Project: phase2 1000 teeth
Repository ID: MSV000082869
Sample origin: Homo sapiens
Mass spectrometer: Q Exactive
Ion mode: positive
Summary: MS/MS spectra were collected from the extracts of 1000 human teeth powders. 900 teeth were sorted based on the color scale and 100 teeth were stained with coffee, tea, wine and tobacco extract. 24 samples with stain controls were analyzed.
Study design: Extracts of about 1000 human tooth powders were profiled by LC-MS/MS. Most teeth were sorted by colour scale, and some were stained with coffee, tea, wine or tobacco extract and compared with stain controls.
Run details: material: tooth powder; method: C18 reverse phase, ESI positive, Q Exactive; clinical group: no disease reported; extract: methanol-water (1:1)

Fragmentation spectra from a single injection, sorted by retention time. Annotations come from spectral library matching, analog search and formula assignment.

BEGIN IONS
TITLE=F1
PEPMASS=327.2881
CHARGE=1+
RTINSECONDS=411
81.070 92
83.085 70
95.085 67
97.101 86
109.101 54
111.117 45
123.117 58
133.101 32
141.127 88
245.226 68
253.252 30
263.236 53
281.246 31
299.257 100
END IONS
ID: Composition C20H39O3+; not identified further.
Peak formulas, by exact mass: 81.070: C6H9+ | 83.085: C6H11+ | 95.085: C7H11+ | 97.101: C7H13+ | 109.101: C8H13+ | 111.117: C8H15+ | 123.117: C9H15+ | 133.101: C10H13+ | 141.127: C9H17O+ | 245.226: C18H29+ (loss of C2H10O3) | 253.252: C17H33O+ (loss of C3H6O2) | 263.236: C18H31O+ (loss of C2H8O2) | 281.246: C18H33O2+ (loss of C2H6O) | 299.257: C18H35O3+ (loss of C2H4)

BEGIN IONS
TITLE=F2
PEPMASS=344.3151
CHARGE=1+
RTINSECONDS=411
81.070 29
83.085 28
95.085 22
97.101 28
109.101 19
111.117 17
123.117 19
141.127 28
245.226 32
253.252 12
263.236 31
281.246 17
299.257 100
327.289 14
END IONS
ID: Composition C20H42NO3+; not identified further.
Peak formulas, by exact mass: 81.070: C6H9+ | 83.085: C6H11+ | 95.085: C7H11+ | 97.101: C7H13+ | 109.101: C8H13+ | 111.117: C8H15+ | 123.117: C9H15+ | 141.127: C9H17O+ | 245.226: C18H29+ (loss of C2H13NO3) | 253.252: C17H33O+ (loss of C3H9NO2) | 263.236: C18H31O+ (loss of C2H11NO2) | 281.246: C18H33O2+ (loss of C2H9NO) | 299.257: C18H35O3+ (loss of C2H7N) | 327.289: C20H39O3+ (loss of NH3)

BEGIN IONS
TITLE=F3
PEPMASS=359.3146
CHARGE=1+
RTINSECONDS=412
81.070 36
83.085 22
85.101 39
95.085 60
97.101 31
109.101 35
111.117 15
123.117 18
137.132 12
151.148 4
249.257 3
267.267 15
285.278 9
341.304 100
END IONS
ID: Tentative: MG 18:0 (C21H42O4, [M+H]+). Branching and the place of the chain on the backbone are not determined. (monoacylglycerol).
Peak formulas, by exact mass: 81.070: C6H9+ | 83.085: C6H11+ | 85.101: C6H13+ | 95.085: C7H11+ | 97.101: C7H13+ | 109.101: C8H13+ | 111.117: C8H15+ | 123.117: C9H15+ | 137.132: C10H17+ | 151.148: C11H19+ | 249.257: C18H33+ | 267.267: C18H35O+ (loss of C3H8O3) | 285.278: C18H37O2+ (loss of C3H6O2) | 341.304: C21H41O3+ (loss of H2O)

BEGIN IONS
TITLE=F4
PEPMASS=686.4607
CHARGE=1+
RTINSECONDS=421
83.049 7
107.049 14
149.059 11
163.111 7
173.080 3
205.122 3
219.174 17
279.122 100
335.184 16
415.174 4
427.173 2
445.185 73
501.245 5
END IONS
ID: Ion C40H64NO8+, likely [M+NH4]+ of C40H60O8; structure open. Class: Benzene and substituted derivatives.
Chance of each structure for C40H60O8 [M+NH4]+: CC(C)(C)c1cc(CCC(=O)OCC2(COC(=O)CCc3cc(C(C)(C)C)c(O)c(C(C)(C)C)c3)COCOC2)cc(C(C)(C)C)c1O (in silico): 0.19 | CC(COC=O)(COC(=O)CCc1cc(C(C)(C)C)c(O)c(C(C)(C)C)c1)COC(=O)CCc1cc(C(C)(C)C)c(O)c(C(C)(C)C)c1: 0.05 | not listed: 0.76
Peak formulas, by exact mass: 83.049: C5H7O+ | 107.049: C7H7O+ | 149.059: C9H9O2+ | 163.111: C11H15O+ | 219.174: C15H23O+ | 279.122: C15H19O5+ | 335.184: C19H27O5+ | 445.185: C24H29O8+ | 501.245: C28H37O8+

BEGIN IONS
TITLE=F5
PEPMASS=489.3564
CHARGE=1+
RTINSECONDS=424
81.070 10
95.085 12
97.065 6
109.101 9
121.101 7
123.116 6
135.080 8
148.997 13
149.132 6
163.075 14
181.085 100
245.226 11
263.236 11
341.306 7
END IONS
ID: Tentative composition C30H49O5+.
Peak formulas, by exact mass: 81.070: C6H9+ | 95.085: C7H11+ | 97.065: C6H9O+ | 109.101: C8H13+ | 121.101: C9H13+ | 123.116: C9H15+ | 135.080: C9H11O+ | 149.132: C11H17+ | 163.075: C10H11O2+ | 181.085: C10H13O3+ | 245.226: C18H29+ | 263.236: C18H31O+ | 341.306: C21H41O3+

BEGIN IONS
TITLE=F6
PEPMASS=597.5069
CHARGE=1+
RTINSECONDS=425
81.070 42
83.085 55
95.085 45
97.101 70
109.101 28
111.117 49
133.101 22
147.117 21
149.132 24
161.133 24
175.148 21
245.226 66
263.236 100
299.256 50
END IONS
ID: Composition C36H69O6+; not identified further. Class: Fatty Acyls.
Peak formulas, by exact mass: 81.070: C6H9+ | 83.085: C6H11+ | 95.085: C7H11+ | 97.101: C7H13+ | 109.101: C8H13+ | 111.117: C8H15+ | 133.101: C10H13+ | 147.117: C11H15+ | 149.132: C11H17+ | 161.133: C12H17+ | 175.148: C13H19+ | 245.226: C18H29+ | 263.236: C18H31O+ | 299.256: C18H35O3+

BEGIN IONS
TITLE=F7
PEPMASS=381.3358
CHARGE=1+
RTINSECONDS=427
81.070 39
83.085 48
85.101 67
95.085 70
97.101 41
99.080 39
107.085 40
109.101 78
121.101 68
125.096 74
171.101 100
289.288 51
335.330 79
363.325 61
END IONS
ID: Composition C24H45O3+; not identified further.
Peak formulas, by exact mass: 81.070: C6H9+ | 83.085: C6H11+ | 85.101: C6H13+ | 95.085: C7H11+ | 97.101: C7H13+ | 99.080: C6H11O+ | 107.085: C8H11+ | 109.101: C8H13+ | 121.101: C9H13+ | 125.096: C8H13O+ | 171.101: C9H15O3+ | 289.288: C21H37+ (loss of C3H8O3) | 335.330: C23H43O+ (loss of CH2O2) | 363.325: C24H43O2+ (loss of H2O)

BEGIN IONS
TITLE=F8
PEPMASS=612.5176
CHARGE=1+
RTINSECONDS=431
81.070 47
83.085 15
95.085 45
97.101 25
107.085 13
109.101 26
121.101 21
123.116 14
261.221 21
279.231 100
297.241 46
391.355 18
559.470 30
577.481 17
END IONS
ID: Ion C36H70NO6+, likely [M+NH4]+ of C36H66O6; structure open.
Peak formulas, by exact mass: 81.070: C6H9+ | 83.085: C6H11+ | 95.085: C7H11+ | 97.101: C7H13+ | 107.085: C8H11+ | 109.101: C8H13+ | 121.101: C9H13+ | 123.116: C9H15+ | 261.221: C18H29O+ | 279.231: C18H31O2+ | 297.241: C18H33O3+ | 391.355: C26H47O2+ | 559.470: C36H63O4+ (loss of 2 H2O + NH3) | 577.481: C36H65O5+ (loss of H2O + NH3)

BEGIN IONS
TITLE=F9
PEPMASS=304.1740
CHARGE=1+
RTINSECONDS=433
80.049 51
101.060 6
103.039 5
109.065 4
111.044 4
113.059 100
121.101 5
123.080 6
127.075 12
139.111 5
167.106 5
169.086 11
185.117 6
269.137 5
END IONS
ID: Composition C14H26NO6+; not identified further.
Peak formulas, by exact mass: 101.060: C5H9O2+ | 103.039: C4H7O3+ | 113.059: C6H9O2+ | 121.101: C9H13+ | 123.080: C8H11O+ | 127.075: C7H11O2+ | 139.111: C9H15O+ | 167.106: C10H15O2+ | 169.086: C9H13O3+ | 185.117: C10H17O3+ | 269.137: C14H21O5+ (loss of H2O + NH3)

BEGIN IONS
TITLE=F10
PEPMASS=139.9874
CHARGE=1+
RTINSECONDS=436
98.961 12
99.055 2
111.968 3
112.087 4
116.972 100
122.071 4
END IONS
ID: Unassigned.

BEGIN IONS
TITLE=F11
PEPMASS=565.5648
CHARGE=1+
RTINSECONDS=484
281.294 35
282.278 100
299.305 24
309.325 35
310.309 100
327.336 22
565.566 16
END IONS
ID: Composition C36H73N2O2+; not identified further. Class: Fatty Acyls.
Peak formulas, by exact mass: 281.294: C18H37N2+ | 282.278: C18H36NO+ | 299.305: C18H39N2O+ | 309.325: C20H41N2+ | 310.309: C20H40NO+ | 327.336: C20H43N2O+ | 565.566: C36H73N2O2+ precursor

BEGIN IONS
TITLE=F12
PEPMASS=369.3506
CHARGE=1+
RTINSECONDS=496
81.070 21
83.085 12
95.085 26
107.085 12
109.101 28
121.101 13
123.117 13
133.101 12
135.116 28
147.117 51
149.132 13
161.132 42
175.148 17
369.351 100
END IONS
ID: Composition C27H45+; not identified further. Class: Steroids and steroid derivatives.
Peak formulas, by exact mass: 81.070: C6H9+ | 83.085: C6H11+ | 95.085: C7H11+ | 107.085: C8H11+ | 109.101: C8H13+ | 121.101: C9H13+ | 123.117: C9H15+ | 133.101: C10H13+ | 135.116: C10H15+ | 147.117: C11H15+ | 149.132: C11H17+ | 161.132: C12H17+ | 175.148: C13H19+ | 369.351: C27H45+ precursor

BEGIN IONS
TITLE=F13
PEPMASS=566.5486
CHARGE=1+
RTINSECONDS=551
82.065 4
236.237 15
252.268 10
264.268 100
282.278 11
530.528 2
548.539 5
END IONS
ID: ceramide; Cer 18:1;O2/18:0; C36H71NO3; [M+H]+. Double-bond positions are not determined.
Peak formulas, by exact mass: 236.237: C16H30N+ | 252.268: C17H34N+ | 264.268: C18H34N+ | 282.278: C18H36NO+ | 548.539: C36H70NO2+ (loss of H2O)

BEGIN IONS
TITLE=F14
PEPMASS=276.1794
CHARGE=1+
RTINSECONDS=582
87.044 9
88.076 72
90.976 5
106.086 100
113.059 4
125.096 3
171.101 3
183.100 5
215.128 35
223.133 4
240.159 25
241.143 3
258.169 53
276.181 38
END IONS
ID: Ion C13H26NO5+, likely [M+H]+ of C13H25NO5; structure open.
Chance of each structure for C13H25NO5 [M+H]+: O=C(O)CCCCCCCC(=O)OCCNCCO (in silico): 0.19 | O=C(O)CCCCCCCC(=O)N(CCO)CCO (in silico): 0.05 | not listed: 0.76
Peak formulas, by exact mass: 87.044: C4H7O2+ | 88.076: C4H10NO+ | 106.086: C4H12NO2+ | 183.100: C10H15O3+ (loss of C3H11NO2) | 215.128: C11H19O4+ (loss of C2H7NO) | 240.159: C13H22NO3+ (loss of 2 H2O) | 258.169: C13H24NO4+ (loss of H2O) | 276.181: C13H26NO5+ precursor
